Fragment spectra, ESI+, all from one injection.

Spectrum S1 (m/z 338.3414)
strong (>30%): 109.101 [C8H13+] 111.117 [C8H15+] 135.117 [C10H15+] 149.132 [C11H17+ (loss of C11H27NO)] 209.079 303.304 [C22H39+ (loss of H2O + NH3)] 321.315 [C22H41O+ (loss of NH3)] 338.341 [precursor]
medium (5-30%): 100.076 111.080 121.101 [C9H13+] 123.117 [C9H15+] 128.107 [C7H14NO+] 137.132 [C10H17+]
Call: C22H43NO, [M+H]+: FA 22:1 amide or an isomer (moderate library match). Observed at 8.4 min.

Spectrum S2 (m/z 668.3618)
strong (>30%): 212.103 [C9H14N3O3+] 229.155 [C11H21N2O3+]
medium (5-30%): 184.108 [C8H14N3O2+] 230.158 440.250
weak (<5%): 195.076 [C9H11N2O3+] 343.198
Call: C30H50N7O10+; most likely C30H49N7O10 as [M+H]+. No structure assigned. Estimated probability 1.00. Observed at 3.0 min.

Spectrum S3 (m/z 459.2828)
strong (>30%): 185.165 [C10H21N2O+]
medium (5-30%): 132.102 [C6H14NO2+] 186.168 201.123 [C9H17N2O3+] 213.160 [C11H21N2O2+] 229.118 [C10H17N2O4+] 229.155 [C11H21N2O3+] 247.129 [C10H19N2O5+] 263.139 328.187 [C15H26N3O5+ (loss of C6H13NO2)]
weak (<5%): 230.158
Call: C21H39N4O7+; most likely C21H38N4O7 as [M+H]+. No structure assigned. Estimated probability 0.99. Observed at 2.9 min.

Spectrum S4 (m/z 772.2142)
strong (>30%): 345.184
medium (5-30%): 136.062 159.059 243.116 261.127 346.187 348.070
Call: No annotation. Observed at 3.0 min.

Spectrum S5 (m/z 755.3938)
strong (>30%): 212.103 [C9H14N3O3+] 229.155 [C11H21N2O3+] 440.250
medium (5-30%): 167.081 [C8H11N2O2+] 184.108 [C8H14N3O2+] 230.158
weak (<5%): 195.076 [C9H11N2O3+] 316.150
Call: C33H55N8O12+; most likely C33H54N8O12 as [M+H]+. No structure assigned. Estimated probability 0.94. Observed at 2.9 min.

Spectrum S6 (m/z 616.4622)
strong (>30%): 117.091 [C6H13O2+] 175.133 [C9H19O3+]
medium (5-30%): 115.075 [C6H11O2+] 233.175 [C12H25O4+]
Call: PPG (10), CC(O)COC(C)COC(C)COC(C)COC(C)COC(C)COC(C)COC(C)COC(C)COC(C)CO or a close isomer (C30H62O11, [M+NH4]+). Estimated probability 0.94. Observed at 6.0 min.
Structure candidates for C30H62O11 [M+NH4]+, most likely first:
PPG (10), CC(O)COC(C)COC(C)COC(C)COC(C)COC(C)COC(C)COC(C)COC(C)COC(C)CO 0.48
CC(O)COC(C)COC(C)COC(C)COC(C)COCC(C)OCC(C)OCC(C)OCC(C)OCC(C)O 0.10
not listed 0.42

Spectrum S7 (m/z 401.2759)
strong (>30%): 143.118 [C7H15N2O+] 157.097 [C7H13N2O2+] 171.113 [C8H15N2O2+] 225.160 [C12H21N2O2+ (loss of C7H16N2O3)] 245.186 [C12H25N2O3+ (loss of C7H12N2O2)] 270.181 [C13H24N3O3+ (loss of C6H13NO2)]
medium (5-30%): 116.071 [C5H10NO2+] 129.102 [C6H13N2O+] 132.102 [C6H14NO2+] 229.155 [C11H21N2O3+ (loss of C8H16N2O2)] 231.170 [C11H23N2O3+ (loss of C8H14N2O2)] 246.190 284.110 302.207 [C14H28N3O4+ (loss of C5H9NO)]
Call: C19H37N4O5+; most likely C19H36N4O5 as [M+H]+. No structure assigned. Estimated probability 0.97. Observed at 3.0 min.

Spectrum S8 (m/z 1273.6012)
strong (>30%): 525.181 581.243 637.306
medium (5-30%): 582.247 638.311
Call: No annotation. Observed at 8.3 min.

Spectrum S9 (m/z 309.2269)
strong (>30%): 117.091 [C6H13O2+ (loss of C9H20O4)]
medium (5-30%): 115.075 [C6H11O2+ (loss of C9H22O4)] 123.080 [C8H11O+ (loss of C7H22O5)] 175.133 [C9H19O3+ (loss of C6H14O3)] 196.095
weak (<5%): 193.144 [C9H21O4+ (loss of C6H12O2)]
Call: C15H33O6+; most likely C15H32O6 as [M+H]+. No structure assigned. Likely class: Organooxygen compounds. Estimated probability 0.95. Observed at 3.5 min.
Structure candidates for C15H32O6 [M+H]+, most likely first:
PPG (5), CC(O)COC(C)COC(C)COC(C)COC(C)CO 0.19
OCCCOCCCOCCCOCCCOCCCO 0.10
CC(O)COCC(C)OC(C)COCC(C)OC(C)CO 0.08
CC(O)COC(C)COCC(C)OCC(C)OCC(C)O 0.05
CC(O)COCC(C)OCC(C)OCC(C)OCC(C)O (in silico) 0.03
not listed 0.55

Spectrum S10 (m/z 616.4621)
strong (>30%): 117.091 [C6H13O2+] 175.133 [C9H19O3+]
medium (5-30%): 115.075 [C6H11O2+] 118.094 123.080 [C8H11O+] 157.122 [C9H17O2+] 233.174 [C12H25O4+]
weak (<5%): 291.216 [C15H31O5+]
Call: PPG (10), CC(O)COC(C)COC(C)COC(C)COC(C)COC(C)COC(C)COC(C)COC(C)COC(C)CO or a close isomer (C30H62O11, [M+NH4]+). Likely class: Organooxygen compounds. Estimated probability 0.92. Observed at 6.1 min.
Structure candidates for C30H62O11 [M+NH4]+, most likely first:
PPG (10), CC(O)COC(C)COC(C)COC(C)COC(C)COC(C)COC(C)COC(C)COC(C)COC(C)CO 0.47
CC(O)COC(C)COC(C)COC(C)COC(C)COCC(C)OCC(C)OCC(C)OCC(C)OCC(C)O 0.10
not listed 0.43

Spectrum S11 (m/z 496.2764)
strong (>30%): 183.149 [C10H19N2O+] 266.113 [C12H16N3O4+] 351.202 [C17H27N4O4+ (loss of C6H11NO3)]
medium (5-30%): 211.144 [C11H19N2O2+] 352.206 379.197 [C18H27N4O5+ (loss of C5H11NO2)]
weak (<5%): 238.118 [C11H16N3O3+] 267.117 328.223 [C16H30N3O4+ (loss of C7H8N2O3)]
Call: C23H38N5O7+; most likely C23H37N5O7 as [M+H]+. No structure assigned. Estimated probability 0.99. Observed at 2.8 min.
Structure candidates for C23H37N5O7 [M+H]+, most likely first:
CCC(C)C(NC(=O)C1CCCN1C(=O)CNC(=O)C1CCC(=O)N1)C(=O)NC(C(=O)O)C(C)C (in silico) 0.15
CC(C)CC(NC(=O)C1CCCN1C(=O)CNC(=O)C1CCC(=O)N1)C(=O)NC(C(=O)O)C(C)C (in silico) 0.04
not listed 0.81

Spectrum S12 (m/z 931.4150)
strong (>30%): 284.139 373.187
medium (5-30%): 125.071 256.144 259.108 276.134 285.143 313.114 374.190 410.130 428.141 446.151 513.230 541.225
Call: Unassigned. Observed at 3.3 min.

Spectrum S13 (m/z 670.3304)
strong (>30%): 653.308 [C37H39F2N6O3+ (loss of NH3)] 670.334 [precursor]
medium (5-30%): 229.154 [C11H21N2O3+] 245.113 484.234 [C28H30N5O3+ (loss of C9H12F2N2)] 566.239 [C33H30F2N5O2+ (loss of C4H12N2O)]
weak (<5%): 246.117 385.143 467.210 [C28H27N4O3+] 538.246 567.244 584.252 652.324 [C37H40F2N7O2+ (loss of H2O)] 654.311
Call: Formula C37H41F2N7O3 ([M+H]+), rings plus double bonds: 20. No structure assigned. Observed at 3.5 min.

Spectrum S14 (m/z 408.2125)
strong (>30%): 215.139 [C10H19N2O3+ (loss of C10H11NO3)] 243.134 [C11H19N2O4+ (loss of C9H11NO2)] 277.118 [C14H17N2O4+ (loss of C6H13NO2)]
medium (5-30%): 102.055 [C4H8NO2+] 120.081 [C8H10N+] 166.086 [C9H12NO2+] 197.128 [C10H17N2O2+] 216.142 231.113 [C13H15N2O2+ (loss of C7H15NO4)]
Call: C20H30N3O6+; most likely C20H29N3O6 as [M+H]+. No structure assigned. Estimated probability 1.00. Observed at 2.8 min.

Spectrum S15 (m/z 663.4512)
strong (>30%): 495.266 [C30H40O4P+ (loss of C12H24)] 551.328 [C34H48O4P+ (loss of C8H16)]
medium (5-30%): 123.042 439.203 [C26H32O4P+] 496.269 552.331 607.391 [C38H56O4P+ (loss of C4H8)] 663.457 [precursor]
Call: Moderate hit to Tris(2,4-di-tert-butylphenyl)phosphate, c1cc(C(C)(C)C)cc(C(C)(C)C)c1OP(=O)(Oc1ccc(C(C)(C)C)cc1C(C)(C)C)Oc1ccc(C(C)(C)C)cc1C(C)(C)C; C42H63O4P as [M+H]+. The formula is firmer than the structure. Observed at 8.4 min.

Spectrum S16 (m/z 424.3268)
strong (>30%): 115.075 [C6H11O2+] 157.122 [C9H17O2+]
medium (5-30%): 101.096 [C6H13O+] 117.091 [C6H13O2+] 175.133 [C9H19O3+] 215.164 [C12H23O3+]
weak (<5%): 123.042 123.080 [C8H11O+]
Call: C21H46NO7+; most likely C21H42O7 as [M+NH4]+. No structure assigned. Estimated probability 0.99. Observed at 5.9 min.
Structure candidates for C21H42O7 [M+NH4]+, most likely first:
C=CCOCC(C)OCC(C)OCC(C)OCC(C)OCC(C)OCC(C)O 0.46
not listed 0.54

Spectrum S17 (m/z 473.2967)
strong (>30%): 185.165 [C10H21N2O+] 213.160 [C11H21N2O2+] 243.134 [C11H19N2O4+]
medium (5-30%): 132.102 [C6H14NO2+] 197.128 [C10H17N2O2+] 199.180 [C11H23N2O+] 215.139 [C10H19N2O3+] 225.123 [C11H17N2O3+] 227.175 [C12H23N2O2+] 229.118 [C10H17N2O4+] 244.138 247.129 [C10H19N2O5+] 261.144 [C11H21N2O5+] 342.202 [C16H28N3O5+ (loss of C6H13NO2)]
Call: C22H41N4O7+; most likely C22H40N4O7 as [M+H]+. No structure assigned. Estimated probability 0.98. Observed at 3.1 min.

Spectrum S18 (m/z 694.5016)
strong (>30%): 553.482 [C34H65O5+ (loss of C2H8NO4P)]
medium (5-30%): 313.273 [C19H37O3+] 554.486
Call: Ion formula C36H73NO9P+; adduct and structure open. Estimated probability 0.92. Observed at 8.4 min.

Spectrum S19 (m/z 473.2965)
strong (>30%): 185.165 [C10H21N2O+] 201.123 [C9H17N2O3+] 213.159 [C11H21N2O2+] 215.139 [C10H19N2O3+] 229.118 [C10H17N2O4+] 243.134 [C11H19N2O4+] 245.186 [C12H25N2O3+]
medium (5-30%): 129.102 [C6H13N2O+] 132.102 [C6H14NO2+] 183.113 [C9H15N2O2+] 197.128 [C10H17N2O2+] 211.108 [C10H15N2O3+] 231.170 [C11H23N2O3+] 356.069
Call: C22H41N4O7+; most likely C22H40N4O7 as [M+H]+. No structure assigned. Estimated probability 0.97. Observed at 3.0 min.

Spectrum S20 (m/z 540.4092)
strong (>30%): 115.075 [C6H11O2+] 157.122 [C9H17O2+]
medium (5-30%): 101.096 [C6H13O+] 113.060 [C6H9O2+] 117.091 [C6H13O2+] 123.041 123.080 [C8H11O+] 158.126 175.133 [C9H19O3+] 215.164 [C12H23O3+]
weak (<5%): 109.065 [C7H9O+] 111.080 [C7H11O+]
Call: C27H58NO9+; most likely C27H54O9 as [M+NH4]+. No structure assigned. Estimated probability 0.95. Observed at 6.9 min.
Structure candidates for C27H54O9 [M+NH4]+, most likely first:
C=CCOCC(C)OCC(C)OCC(C)OCC(C)OCC(C)OCC(C)OCC(C)OCC(C)O (in silico) 0.14
C=CCOC(C)COC(C)COC(C)COC(C)COC(C)COC(C)COC(C)COC(C)CO (in silico) 0.04
not listed 0.82

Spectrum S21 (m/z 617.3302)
strong (>30%): 183.149 [C10H19N2O+] 211.144 [C11H19N2O2+] 217.134 [C13H17N2O+] 316.187 [C14H26N3O5+]
medium (5-30%): 120.081 [C8H10N+] 127.087 [C6H11N2O+] 155.081 [C7H11N2O2+] 213.123 [C10H17N2O3+] 217.118 245.128 [C14H17N2O2+] 284.139 [C16H18N3O2+] 302.150 [C16H20N3O3+] 371.207 484.291
Call: C30H45N6O8+; most likely C30H44N6O8 as [M+H]+. No structure assigned. Likely class: Polypeptides. Estimated probability 0.94. Observed at 3.1 min.
Structure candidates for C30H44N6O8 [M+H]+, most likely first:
CC(C)CC(NC(=O)C1CCCN1C(=O)C(Cc1ccccc1)NC(=O)C1CCCN1C(=O)CN)C(=O)NC(CO)C(=O)O (in silico) 0.08
CCC(C)C(NC(=O)C1CCCN1C(=O)C(Cc1ccccc1)NC(=O)C1CCCN1C(=O)CN)C(=O)NC(CO)C(=O)O (in silico) 0.08
not listed 0.84

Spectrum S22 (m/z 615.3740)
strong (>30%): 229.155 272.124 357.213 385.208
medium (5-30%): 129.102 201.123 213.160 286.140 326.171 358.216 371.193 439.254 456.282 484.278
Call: No confident match or formula. Observed at 3.3 min.

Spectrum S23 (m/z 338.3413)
strong (>30%): 109.101 [C8H13+] 135.117 [C10H15+] 303.305 [C22H39+ (loss of H2O + NH3)] 321.315 [C22H41O+ (loss of NH3)] 338.342 [precursor]
medium (5-30%): 100.076 111.117 [C8H15+] 114.091 [C6H12NO+] 121.101 [C9H13+] 123.117 [C9H15+] 128.107 [C7H14NO+] 137.132 [C10H17+] 149.133 [C11H17+ (loss of C11H27NO)] 163.148 [C12H19+ (loss of C10H25NO)]
Call: C22H43NO, [M+H]+: FA 22:1 amide or an isomer (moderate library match). Double-bond position and branching are not determined. Observed at 8.9 min.

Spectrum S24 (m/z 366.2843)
strong (>30%): 115.075 [C6H11O2+] 157.122 [C9H17O2+]
medium (5-30%): 101.096 [C6H13O+] 117.091 [C6H13O2+] 175.133 [C9H19O3+ (loss of C9H21NO3)] 215.164 349.258 [C18H37O6+ (loss of NH3)]
weak (<5%): 123.080 [C8H11O+] 158.126
Call: C18H40NO6+; most likely C18H36O6 as [M+NH4]+. No structure assigned. Estimated probability 0.99. Observed at 5.3 min.
Structure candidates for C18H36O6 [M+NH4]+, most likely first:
1,5,9,13,17,21-hexaoxacyclotetracosane, C1COCCCOCCCOCCCOCCCOCCCOC1 0.08
CC1COC(C)COC(C)COC(C)COC(C)COC(C)CO1 0.08
not listed 0.84

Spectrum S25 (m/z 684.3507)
strong (>30%): 684.350 [precursor]
medium (5-30%): 484.234 566.239 [C30H31F3N5O3+ (loss of C5H14N2O)]
weak (<5%): 229.155 [C11H21N2O3+] 341.125 385.142 454.151 467.207 538.245 567.243 567.308 584.249 [C30H33F3N5O4+ (loss of C5H12N2)] 666.339 [C35H43F3N7O3+ (loss of H2O)] 667.323 [C35H42F3N6O4+ (loss of NH3)]
Call: Formula C35H44F3N7O4 ([M+H]+), rings plus double bonds: 16. No structure assigned. Observed at 3.6 min.

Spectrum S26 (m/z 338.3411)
strong (>30%): 109.101 [C8H13+] 111.117 [C8H15+] 135.117 [C10H15+] 149.132 [C11H17+ (loss of C11H27NO)] 303.304 [C22H39+ (loss of H2O + NH3)] 321.315 [C22H41O+ (loss of NH3)] 338.341 [precursor]
medium (5-30%): 114.091 [C6H12NO+] 121.101 [C9H13+] 123.117 [C9H15+] 139.111 [C9H15O+ (loss of C13H29N)] 163.148 [C12H19+ (loss of C10H25NO)] 209.078 298.310
Call: Level 3: C22H43NO | [M+H]+ | FA 22:1 amide or isomer. Observed at 8.5 min.

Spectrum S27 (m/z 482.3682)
strong (>30%): 115.075 [C6H11O2+] 157.122 [C9H17O2+]
medium (5-30%): 101.060 [C5H9O2+] 101.096 [C6H13O+] 113.060 [C6H9O2+] 117.091 [C6H13O2+] 123.041 123.080 [C8H11O+] 175.133 [C9H19O3+] 215.164 [C12H23O3+] 331.130 387.193 433.154 465.180
Call: C24H52NO8+; most likely C24H48O8 as [M+NH4]+. No structure assigned. Likely class: Organooxygen compounds. Estimated probability 0.95. Observed at 6.6 min.
Structure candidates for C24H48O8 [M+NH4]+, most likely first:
C=CCOCC(C)OCC(C)OCC(C)OCC(C)OCC(C)OCC(C)OCC(C)O (in silico) 0.17
not listed 0.83

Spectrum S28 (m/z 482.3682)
strong (>30%): 115.075 [C6H11O2+] 157.122 [C9H17O2+]
medium (5-30%): 101.096 [C6H13O+] 113.060 [C6H9O2+] 117.091 [C6H13O2+] 123.041 123.080 [C8H11O+] 131.070 [C6H11O3+] 158.126 175.133 [C9H19O3+] 215.164 [C12H23O3+]
weak (<5%): 101.060 [C5H9O2+] 159.138 [C9H19O2+]
Call: C24H52NO8+; most likely C24H48O8 as [M+NH4]+. No structure assigned. Likely class: Organooxygen compounds. Estimated probability 0.96. Observed at 6.5 min.
Structure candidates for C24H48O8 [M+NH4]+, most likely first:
C=CCOCC(C)OCC(C)OCC(C)OCC(C)OCC(C)OCC(C)OCC(C)O (in silico) 0.17
not listed 0.83

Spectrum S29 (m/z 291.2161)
strong (>30%): 115.075 [C6H11O2+ (loss of C9H20O3)] 157.122 [C9H17O2+ (loss of C6H14O3)] 169.086 251.162
medium (5-30%): 117.091 [C6H13O2+ (loss of C9H18O3)] 123.080 [C8H11O+ (loss of C7H20O4)] 127.075 [C7H11O2+ (loss of C8H20O3)] 139.112 [C9H15O+ (loss of C6H16O4)] 170.089 227.127 227.938 250.954 251.088 251.126
Call: C15H31O5+; most likely C15H30O5 as [M+H]+. No structure assigned. Estimated probability 0.91. Observed at 4.8 min.

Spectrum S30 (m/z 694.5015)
strong (>30%): 553.482 [C34H65O5+ (loss of C2H8NO4P)]
medium (5-30%): 313.274 [C19H37O3+] 554.486
Call: Ion formula C36H73NO9P+; adduct and structure open. Estimated probability 0.92. Observed at 8.2 min.

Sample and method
Species: Streptomyces sp.
Mass spectrometer: Q Exactive
Material: culture extract
Method: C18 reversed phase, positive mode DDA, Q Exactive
Medium: ISP-2 agar
Extract: methanol
Time: 14 days
Data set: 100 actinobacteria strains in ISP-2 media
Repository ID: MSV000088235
